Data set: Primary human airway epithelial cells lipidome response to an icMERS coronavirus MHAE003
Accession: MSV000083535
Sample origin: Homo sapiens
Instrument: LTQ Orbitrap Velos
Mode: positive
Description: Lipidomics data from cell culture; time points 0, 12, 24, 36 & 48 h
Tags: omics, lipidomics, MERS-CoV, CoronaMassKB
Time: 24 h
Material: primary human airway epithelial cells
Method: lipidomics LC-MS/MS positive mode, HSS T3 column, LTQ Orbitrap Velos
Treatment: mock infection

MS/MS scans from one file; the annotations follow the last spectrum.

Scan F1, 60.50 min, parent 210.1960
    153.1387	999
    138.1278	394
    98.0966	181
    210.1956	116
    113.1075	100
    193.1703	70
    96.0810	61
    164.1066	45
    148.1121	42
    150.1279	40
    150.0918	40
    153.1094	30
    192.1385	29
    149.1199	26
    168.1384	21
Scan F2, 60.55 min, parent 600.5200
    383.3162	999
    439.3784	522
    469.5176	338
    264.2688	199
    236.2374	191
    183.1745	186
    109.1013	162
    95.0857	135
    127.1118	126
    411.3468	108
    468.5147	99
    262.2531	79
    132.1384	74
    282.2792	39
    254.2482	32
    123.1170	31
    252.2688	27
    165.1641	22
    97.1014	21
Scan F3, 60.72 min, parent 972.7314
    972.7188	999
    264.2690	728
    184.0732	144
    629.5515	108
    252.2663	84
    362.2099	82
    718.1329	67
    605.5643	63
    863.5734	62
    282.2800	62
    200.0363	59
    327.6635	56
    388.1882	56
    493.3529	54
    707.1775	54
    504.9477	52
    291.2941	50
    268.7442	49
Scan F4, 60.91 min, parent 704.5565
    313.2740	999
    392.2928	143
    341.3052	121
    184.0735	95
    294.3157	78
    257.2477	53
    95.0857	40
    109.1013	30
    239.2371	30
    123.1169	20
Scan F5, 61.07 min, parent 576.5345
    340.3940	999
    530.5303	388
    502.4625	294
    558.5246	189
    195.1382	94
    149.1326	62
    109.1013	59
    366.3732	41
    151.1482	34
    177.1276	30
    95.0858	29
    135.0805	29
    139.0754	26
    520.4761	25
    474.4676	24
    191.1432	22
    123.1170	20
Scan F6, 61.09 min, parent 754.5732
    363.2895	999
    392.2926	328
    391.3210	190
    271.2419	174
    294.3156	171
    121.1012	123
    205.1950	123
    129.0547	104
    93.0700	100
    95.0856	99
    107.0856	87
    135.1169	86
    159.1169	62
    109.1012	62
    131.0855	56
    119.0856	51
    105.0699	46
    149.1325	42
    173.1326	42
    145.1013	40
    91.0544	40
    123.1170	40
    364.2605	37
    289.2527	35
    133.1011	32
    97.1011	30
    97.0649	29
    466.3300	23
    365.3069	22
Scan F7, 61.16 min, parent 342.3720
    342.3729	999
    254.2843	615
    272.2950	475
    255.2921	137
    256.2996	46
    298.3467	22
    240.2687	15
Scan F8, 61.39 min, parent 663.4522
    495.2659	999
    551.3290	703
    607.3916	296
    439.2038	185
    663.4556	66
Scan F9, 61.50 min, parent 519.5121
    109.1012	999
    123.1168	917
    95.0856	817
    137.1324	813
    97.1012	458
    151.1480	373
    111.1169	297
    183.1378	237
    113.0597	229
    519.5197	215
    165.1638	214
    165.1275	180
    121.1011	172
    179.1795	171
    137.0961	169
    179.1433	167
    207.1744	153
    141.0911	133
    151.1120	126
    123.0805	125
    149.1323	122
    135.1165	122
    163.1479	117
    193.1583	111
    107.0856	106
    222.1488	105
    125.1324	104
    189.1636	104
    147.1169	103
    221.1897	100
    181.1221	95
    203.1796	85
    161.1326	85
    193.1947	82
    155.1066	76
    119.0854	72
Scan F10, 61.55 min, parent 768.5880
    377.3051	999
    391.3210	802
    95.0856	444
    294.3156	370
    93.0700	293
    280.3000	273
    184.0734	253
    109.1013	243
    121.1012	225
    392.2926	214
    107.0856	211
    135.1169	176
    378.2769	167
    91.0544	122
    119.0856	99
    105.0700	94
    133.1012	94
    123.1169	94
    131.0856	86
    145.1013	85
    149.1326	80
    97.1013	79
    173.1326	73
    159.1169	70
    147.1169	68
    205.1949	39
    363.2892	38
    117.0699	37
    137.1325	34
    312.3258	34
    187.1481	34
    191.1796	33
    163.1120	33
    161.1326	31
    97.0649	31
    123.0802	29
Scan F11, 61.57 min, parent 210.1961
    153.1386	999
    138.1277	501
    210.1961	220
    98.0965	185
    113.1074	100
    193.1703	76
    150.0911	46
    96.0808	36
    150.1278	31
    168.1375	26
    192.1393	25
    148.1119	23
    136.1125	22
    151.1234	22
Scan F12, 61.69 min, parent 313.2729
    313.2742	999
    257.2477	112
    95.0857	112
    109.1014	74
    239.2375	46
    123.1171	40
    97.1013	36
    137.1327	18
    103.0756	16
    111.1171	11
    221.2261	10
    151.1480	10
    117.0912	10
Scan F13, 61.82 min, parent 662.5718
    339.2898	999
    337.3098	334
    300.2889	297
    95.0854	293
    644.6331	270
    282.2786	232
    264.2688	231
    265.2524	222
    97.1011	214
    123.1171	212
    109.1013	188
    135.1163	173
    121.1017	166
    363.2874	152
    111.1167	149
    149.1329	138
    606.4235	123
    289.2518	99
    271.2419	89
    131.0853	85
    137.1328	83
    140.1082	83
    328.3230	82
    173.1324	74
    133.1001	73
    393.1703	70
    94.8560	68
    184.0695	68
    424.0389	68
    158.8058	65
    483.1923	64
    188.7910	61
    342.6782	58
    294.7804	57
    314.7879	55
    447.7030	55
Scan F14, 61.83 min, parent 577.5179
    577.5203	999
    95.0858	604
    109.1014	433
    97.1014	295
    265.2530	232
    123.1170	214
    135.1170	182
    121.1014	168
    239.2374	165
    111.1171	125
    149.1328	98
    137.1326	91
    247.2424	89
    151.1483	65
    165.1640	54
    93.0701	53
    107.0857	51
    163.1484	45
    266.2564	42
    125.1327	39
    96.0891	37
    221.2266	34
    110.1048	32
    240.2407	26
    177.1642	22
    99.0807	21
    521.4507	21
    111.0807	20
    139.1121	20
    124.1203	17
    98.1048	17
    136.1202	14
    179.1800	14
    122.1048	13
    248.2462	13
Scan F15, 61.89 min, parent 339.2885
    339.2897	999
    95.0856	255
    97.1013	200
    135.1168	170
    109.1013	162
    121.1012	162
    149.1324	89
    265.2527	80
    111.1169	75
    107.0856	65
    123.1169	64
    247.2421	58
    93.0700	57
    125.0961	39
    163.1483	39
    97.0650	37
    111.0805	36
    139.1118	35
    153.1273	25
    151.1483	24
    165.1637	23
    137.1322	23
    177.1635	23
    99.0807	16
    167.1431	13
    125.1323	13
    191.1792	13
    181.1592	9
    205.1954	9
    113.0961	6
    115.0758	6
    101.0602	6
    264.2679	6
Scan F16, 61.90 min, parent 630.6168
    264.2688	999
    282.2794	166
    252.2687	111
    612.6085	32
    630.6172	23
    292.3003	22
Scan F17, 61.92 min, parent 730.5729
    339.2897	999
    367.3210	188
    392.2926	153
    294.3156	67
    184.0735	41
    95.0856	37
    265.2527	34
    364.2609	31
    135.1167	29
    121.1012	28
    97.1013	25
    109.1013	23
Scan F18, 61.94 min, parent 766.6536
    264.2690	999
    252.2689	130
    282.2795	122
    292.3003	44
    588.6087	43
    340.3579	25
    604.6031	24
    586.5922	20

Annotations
F1 (210.1960): Ion C12H24N3+, likely [M+H]+ of C12H23N3; structure open.
Peaks: 210.1956 C12H24N3+ (precursor) | 193.1703 C12H21N2+ (loss of NH3) | 153.1387 C9H17N2+ (loss of C3H7N) | 150.1279 C10H16N+ (loss of C2H8N2) | 138.1278 C9H16N+ (loss of C3H8N2) | 113.1075 C6H13N2+ (loss of C6H11N) | 98.0966 C6H12N+ | 96.0810 C6H10N+
F2 (600.5200): triacylglycerol; TG 32:0; C35H66O6; [M+NH4]+.
Peaks: 468.5147 C31H66NO+ | 439.3784 C27H51O4+ | 411.3468 C25H47O4+ | 383.3162 C23H43O4+ | 264.2688 C18H34N+ | 262.2531 C18H32N+ | 236.2374 C16H30N+ | 183.1745 C12H23O+ | 132.1384 C7H18NO+ | 127.1118 C8H15O+ | 109.1013 C8H13+ | 95.0857 C7H11+
F3 (972.7314): [M+H]+ of Hex2Cer 42:2;O2, C54H101NO13.
Peaks: 629.5515 C41H73O4+ | 493.3529 C29H49O6+ | 362.2099 C24H28NO2+ | 282.2800 C18H36NO+ | 264.2690 C18H34N+ | 184.0732 C9H12O4+•
F4 (704.5565): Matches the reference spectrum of PE O-34:1: C39H78NO7P, ion [M+H]+. Only the total of carbons and double bonds is known. Belongs to ether phosphatidylethanolamine.
Peaks: 392.2928 C20H43NO4P+ | 341.3052 C21H41O3+ | 313.2740 C19H37O3+ | 294.3157 C20H40N+ | 257.2477 C16H33O2+ | 239.2371 C16H31O+ | 184.0735 C5H15NO4P+ | 123.1169 C9H15+ | 109.1013 C8H13+ | 95.0857 C7H11+
F5 (576.5345): Ion C37H70NO3+, likely [M+H]+ of C37H69NO3; structure open.
Peaks: 558.5246 C37H68NO2+ (loss of H2O) | 530.5303 C36H68NO+ (loss of CH2O2) | 502.4625 C33H60NO2+ (loss of C4H10O) | 366.3732 C24H48NO+ | 340.3940 C23H50N+ | 195.1382 C12H19O2+ | 149.1326 C11H17+ | 109.1013 C8H13+
F6 (754.5732): Composition C43H81NO7P+; not identified further. Class: Glycerophospholipids.
Peaks: 391.3210 C25H43O3+ | 363.2895 C23H39O3+ | 294.3156 C20H40N+ | 271.2419 C20H31+ | 205.1950 C15H25+ | 173.1326 C13H17+ | 159.1169 C12H15+ | 149.1325 C11H17+ | 145.1013 C11H13+ | 135.1169 C10H15+ | 131.0855 C10H11+ | 129.0547 C6H9O3+ | 121.1012 C9H13+ | 119.0856 C9H11+ | 109.1012 C8H13+ | 107.0856 C8H11+ | 105.0699 C8H9+ | 95.0856 C7H11+ | 93.0700 C7H9+ | 91.0544 C7H7+
F7 (342.3720): Composition C22H48NO+; not identified further.
Peaks: 342.3729 C22H48NO+ (precursor) | 272.2950 C17H38NO+ (loss of C5H10) | 256.2996 C17H38N+ (loss of C5H10O) | 254.2843 C17H36N+ (loss of C5H12O)
F8 (663.4522): C42H63O4P, seen as [M+H]+. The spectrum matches Tris(2,4-di-tert-butylphenyl)phosphate, CC(C)(C)c1ccc(OP(=O)(Oc2ccc(C(C)(C)C)cc2C(C)(C)C)Oc2ccc(C(C)(C)C)cc2C(C)(C)C)c(C(C)(C)C)c1 (MSI level 2). Compound class: Organic phosphoric acids and derivatives.
Peaks: 663.4556 C42H64O4P+ (precursor) | 607.3916 C38H56O4P+ (loss of C4H8) | 551.3290 C34H48O4P+ | 495.2659 C30H40O4P+ | 439.2038 C26H32O4P+
F9 (519.5121): Ion formula probably C35H67O2+.
Peaks: 519.5197 C35H67O2+ (precursor) | 221.1897 C15H25O+ | 207.1744 C14H23O+ | 203.1796 C15H23+ | 193.1947 C14H25+ | 193.1583 C13H21O+ | 189.1636 C14H21+ | 183.1378 C11H19O2+ | 181.1221 C11H17O2+ | 179.1795 C13H23+ | 179.1433 C12H19O+ | 165.1638 C12H21+ | 165.1275 C11H17O+ | 163.1479 C12H19+ | 161.1326 C12H17+ | 155.1066 C9H15O2+ | 151.1480 C11H19+ | 151.1120 C10H15O+ | 149.1323 C11H17+ | 147.1169 C11H15+ | 141.0911 C8H13O2+ | 137.1324 C10H17+ | 137.0961 C9H13O+ | 135.1165 C10H15+ | 125.1324 C9H17+ | 123.1168 C9H15+ | 123.0805 C8H11O+ | 121.1011 C9H13+ | 119.0854 C9H11+ | 113.0597 C6H9O2+ | 111.1169 C8H15+ | 109.1012 C8H13+ | 107.0856 C8H11+ | 97.1012 C7H13+ | 95.0856 C7H11+
F10 (768.5880): Composition C44H83NO7P+; not identified further. Class: Glycerophospholipids.
Peaks: 391.3210 C25H43O3+ | 377.3051 C24H41O3+ | 294.3156 C20H40N+ | 280.3000 C19H38N+ | 184.0734 C5H15NO4P+ | 173.1326 C13H17+ | 159.1169 C12H15+ | 149.1326 C11H17+ | 147.1169 C11H15+ | 145.1013 C11H13+ | 135.1169 C10H15+ | 133.1012 C10H13+ | 131.0856 C10H11+ | 123.1169 C9H15+ | 121.1012 C9H13+ | 119.0856 C9H11+ | 109.1013 C8H13+ | 107.0856 C8H11+ | 105.0700 C8H9+ | 97.1013 C7H13+ | 95.0856 C7H11+ | 93.0700 C7H9+ | 91.0544 C7H7+
F11 (210.1961): Ion C12H24N3+, likely [M+H]+ of C12H23N3; structure open.
Peaks: 210.1961 C12H24N3+ (precursor) | 193.1703 C12H21N2+ (loss of NH3) | 153.1386 C9H17N2+ (loss of C3H7N) | 138.1277 C9H16N+ (loss of C3H8N2) | 113.1074 C6H13N2+ (loss of C6H11N) | 98.0965 C6H12N+
F12 (313.2729): Composition C19H37O3+; not identified further. Class: Glycerolipids.
Peaks: 313.2742 C19H37O3+ (precursor) | 257.2477 C16H33O2+ (loss of C3H4O) | 239.2375 C16H31O+ (loss of C3H6O2) | 221.2261 C16H29+ (loss of C3H8O3) | 151.1480 C11H19+ | 137.1327 C10H17+ | 123.1171 C9H15+ | 117.0912 C6H13O2+ | 111.1171 C8H15+ | 109.1014 C8H13+ | 103.0756 C5H11O2+ | 97.1013 C7H13+ | 95.0857 C7H11+
F13 (662.5718): Composition C41H76NO5+; not identified further. Class: Glycerolipids.
Peaks: 363.2874 C23H39O3+ | 339.2898 C21H39O3+ | 337.3098 C22H41O2+ | 328.3230 C20H42NO2+ | 300.2889 C18H38NO2+ | 289.2518 C20H33O+ | 282.2786 C18H36NO+ | 271.2419 C20H31+ | 265.2524 C18H33O+ | 264.2688 C18H34N+ | 173.1324 C13H17+ | 149.1329 C11H17+ | 137.1328 C10H17+ | 135.1163 C10H15+ | 131.0853 C10H11+ | 123.1171 C9H15+ | 121.1017 C9H13+ | 111.1167 C8H15+ | 109.1013 C8H13+ | 97.1011 C7H13+ | 95.0854 C7H11+
F14 (577.5179): Composition C37H69O4+; not identified further. Class: Glycerolipids.
Peaks: 577.5203 C37H69O4+ (precursor) | 265.2530 C18H33O+ | 247.2424 C18H31+ | 239.2374 C16H31O+ | 221.2266 C16H29+ | 165.1640 C12H21+ | 163.1484 C12H19+ | 151.1483 C11H19+ | 149.1328 C11H17+ | 137.1326 C10H17+ | 135.1170 C10H15+ | 125.1327 C9H17+ | 123.1170 C9H15+ | 121.1014 C9H13+ | 111.1171 C8H15+ | 109.1014 C8H13+ | 107.0857 C8H11+ | 97.1014 C7H13+ | 95.0858 C7H11+ | 93.0701 C7H9+
F15 (339.2885): Composition C21H39O3+; not identified further.
Peaks: 339.2897 C21H39O3+ (precursor) | 265.2527 C18H33O+ (loss of C3H6O2) | 247.2421 C18H31+ (loss of C3H8O3) | 191.1792 C14H23+ | 177.1635 C13H21+ | 167.1431 C11H19O+ | 165.1637 C12H21+ | 163.1483 C12H19+ | 153.1273 C10H17O+ | 151.1483 C11H19+ | 149.1324 C11H17+ | 139.1118 C9H15O+ | 137.1322 C10H17+ | 135.1168 C10H15+ | 125.1323 C9H17+ | 125.0961 C8H13O+ | 123.1169 C9H15+ | 121.1012 C9H13+ | 111.1169 C8H15+ | 111.0805 C7H11O+ | 109.1013 C8H13+ | 107.0856 C8H11+ | 99.0807 C6H11O+ | 97.1013 C7H13+ | 97.0650 C6H9O+ | 95.0856 C7H11+ | 93.0700 C7H9+
F16 (630.6168): Lipid: Cer 18:1;O2/24:1 (C42H81NO3, [M+H-H2O]+). Double-bond positions are not determined.
Peaks: 630.6172 C42H80NO2+ (precursor) | 282.2794 C18H36NO+ | 264.2688 C18H34N+ | 252.2687 C17H34N+
F17 (730.5729): Composition C41H81NO7P+; not identified further. Class: Glycerophospholipids.
Peaks: 367.3210 C23H43O3+ | 339.2897 C21H39O3+ | 294.3156 C20H40N+ | 184.0735 C5H15NO4P+
F18 (766.6536): Ion C46H88NO7+, likely [M+H-H2O]+ of C46H89NO8; structure open. Class: Sphingolipids.
Peaks: 588.6087 C40H78NO+ | 292.3003 C20H38N+ | 282.2795 C18H36NO+ | 264.2690 C18H34N+ | 252.2689 C17H34N+
